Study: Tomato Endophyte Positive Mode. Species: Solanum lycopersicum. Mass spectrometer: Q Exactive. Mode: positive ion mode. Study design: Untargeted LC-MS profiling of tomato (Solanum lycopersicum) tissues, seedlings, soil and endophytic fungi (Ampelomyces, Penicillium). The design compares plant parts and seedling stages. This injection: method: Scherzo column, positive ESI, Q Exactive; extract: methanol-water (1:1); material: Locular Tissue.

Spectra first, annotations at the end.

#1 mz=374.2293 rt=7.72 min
70.0655 (4, C4H8N+), 72.0812 (30, C4H10N+), 84.0447 (12, C4H6NO+), 84.0810 (3), 86.0967 (100, C5H12N+), 102.0551 (6, C4H8NO2+), 116.0707 (2), 129.1023 (2), 144.0658 (22, C6H10NO3+), 162.0764 (43, C6H12NO4+), 185.1652 (42, C10H21N2O+ (C7H11NO5 lost)), 199.1806 (4), 213.1602 (15, C11H21N2O2+ (C6H11NO4 lost)), 261.1446 (11, C11H21N2O5+ (C6H11NO lost))
#2 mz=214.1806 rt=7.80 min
70.0656 (10, C4H8N+ (C8H16O2 lost)), 72.0812 (30, C4H10N+ (C8H14O2 lost)), 73.0845 (8), 81.0702 (14, C6H9+ (C6H15NO2 lost)), 83.0858 (5, C6H11+ (C6H13NO2 lost)), 84.0810 (7, C5H10N+ (C7H14O2 lost)), 86.0967 (35, C5H12N+ (C7H12O2 lost)), 87.1000 (26), 95.0857 (20, C7H11+ (C5H13NO2 lost)), 119.0858 (5, C9H11+ (C3H13NO2 lost)), 161.1330 (7, C12H17+ (2 H2O + NH3 lost)), 186.1686 (5), 196.1700 (21, C12H22NO+ (H2O lost)), 214.1806 (100, precursor)
#3 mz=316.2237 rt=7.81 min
70.0655 (3), 72.0812 (32, C4H10N+), 86.0966 (100, C5H12N+), 102.0915 (2), 104.0708 (3), 185.1652 (42, C10H21N2O+ (C5H9NO3 lost)), 188.0709 (2), 199.1808 (10, C11H23N2O+ (C4H7NO3 lost)), 203.1395 (5, C9H19N2O3+ (C6H11NO lost)), 213.1601 (13, C11H21N2O2+ (C4H9NO2 lost)), 217.1550 (2), 227.1760 (3)

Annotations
1 (374.2293): Likely formula C17H31N3O6 ([M+H]+, ion C17H32N3O6+).
2 (214.1806): Composition C12H24NO2+; not identified further.
Chance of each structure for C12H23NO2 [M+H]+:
- NCCCCCC=CCCCCC(=O)O (in silico) 0.13
- something else 0.87
3 (316.2237): Likely formula C15H29N3O4 ([M+H]+, ion C15H30N3O4+). Class: Polypeptides.
